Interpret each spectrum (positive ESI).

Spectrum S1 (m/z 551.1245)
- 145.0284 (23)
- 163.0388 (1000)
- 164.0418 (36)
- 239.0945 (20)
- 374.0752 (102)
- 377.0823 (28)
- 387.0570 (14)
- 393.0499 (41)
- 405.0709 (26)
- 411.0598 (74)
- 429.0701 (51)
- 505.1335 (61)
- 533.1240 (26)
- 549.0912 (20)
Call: No confident match or formula. RT = 2.5 min

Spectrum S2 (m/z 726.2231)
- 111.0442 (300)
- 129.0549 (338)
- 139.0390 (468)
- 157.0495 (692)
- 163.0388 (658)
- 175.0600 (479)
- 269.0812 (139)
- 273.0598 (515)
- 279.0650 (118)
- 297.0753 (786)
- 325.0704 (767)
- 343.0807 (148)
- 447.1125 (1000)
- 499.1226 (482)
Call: C32H40NO18+; most likely C32H36O18 as [M+NH4]+. No structure assigned. (p = 0.94). RT = 2.5 min.
Assigned peaks: m/z 499.1226 C25H23O11+ | m/z 447.1125 C18H23O13+ | m/z 343.0807 C18H15O7+ | m/z 325.0704 C18H13O6+ | m/z 297.0753 C17H13O5+ | m/z 279.0650 C17H11O4+ | m/z 273.0598 C11H13O8+ | m/z 269.0812 C16H13O4+ | m/z 175.0600 C7H11O5+ | m/z 163.0388 C9H7O3+ | m/z 157.0495 C7H9O4+ | m/z 139.0390 C7H7O3+ | m/z 129.0549 C6H9O3+ | m/z 111.0442 C6H7O2+
Structure candidates for C32H36O18 [M+NH4]+, most likely first: O=C(OC1CC(O)(C(=O)O)CC(O)C1O)C1C(C(=O)OC2CC(O)(C(=O)O)CC(O)C2O)C(c2ccc(O)c(O)c2)C1c1ccc(O)c(O)c1, p=0.17 | something else, p=0.83

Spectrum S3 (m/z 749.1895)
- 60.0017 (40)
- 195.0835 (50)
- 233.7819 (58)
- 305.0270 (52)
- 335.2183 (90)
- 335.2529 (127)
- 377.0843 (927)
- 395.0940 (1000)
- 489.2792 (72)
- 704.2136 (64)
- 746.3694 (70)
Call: The ion is C32H38NaO19+. (p = 0.91). RT = 2.5 min.
Assigned peaks: m/z 377.0843 C16H18NaO9+ | m/z 305.0270 C12H10NaO8+

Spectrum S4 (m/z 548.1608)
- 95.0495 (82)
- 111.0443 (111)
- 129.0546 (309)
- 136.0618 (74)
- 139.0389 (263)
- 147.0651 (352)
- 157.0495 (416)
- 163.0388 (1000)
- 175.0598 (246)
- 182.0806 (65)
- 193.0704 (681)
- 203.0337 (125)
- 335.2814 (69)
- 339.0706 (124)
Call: The ion is C22H30NO15+. (p = 1.00). RT = 2.3 min.
Assigned peaks: m/z 339.0706 C15H15O9+ | m/z 203.0337 C11H7O4+ | m/z 193.0704 C7H13O6+ | m/z 182.0806 C9H12NO3+ | m/z 175.0598 C7H11O5+ | m/z 163.0388 C9H7O3+ | m/z 157.0495 C7H9O4+ | m/z 147.0651 C6H11O4+ | m/z 139.0389 C7H7O3+ | m/z 129.0546 C6H9O3+ | m/z 111.0443 C6H7O2+ | m/z 95.0495 C6H7O+

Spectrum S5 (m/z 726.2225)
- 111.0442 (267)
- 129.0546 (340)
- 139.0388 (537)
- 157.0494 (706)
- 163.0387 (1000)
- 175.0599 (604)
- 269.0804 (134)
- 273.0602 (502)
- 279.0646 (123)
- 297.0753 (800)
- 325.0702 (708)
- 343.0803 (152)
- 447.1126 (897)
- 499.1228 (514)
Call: C32H40NO18+; most likely C32H36O18 as [M+NH4]+. No structure assigned. (p = 0.94). RT = 2.1 min.
Assigned peaks: m/z 499.1228 C25H23O11+ | m/z 447.1126 C18H23O13+ | m/z 343.0803 C18H15O7+ | m/z 325.0702 C18H13O6+ | m/z 297.0753 C17H13O5+ | m/z 279.0646 C17H11O4+ | m/z 273.0602 C11H13O8+ | m/z 269.0804 C16H13O4+ | m/z 175.0599 C7H11O5+ | m/z 163.0387 C9H7O3+ | m/z 157.0494 C7H9O4+ | m/z 139.0388 C7H7O3+ | m/z 129.0546 C6H9O3+ | m/z 111.0442 C6H7O2+
Structure candidates for C32H36O18 [M+NH4]+, most likely first: O=C(OC1CC(O)(C(=O)O)CC(O)C1O)C1C(C(=O)OC2CC(O)(C(=O)O)CC(O)C2O)C(c2ccc(O)c(O)c2)C1c1ccc(O)c(O)c1, p=0.17 | something else, p=0.83

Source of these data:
Species: Vaccinium angustifolium
Mass spectrometer: Orbitrap Fusion
Sample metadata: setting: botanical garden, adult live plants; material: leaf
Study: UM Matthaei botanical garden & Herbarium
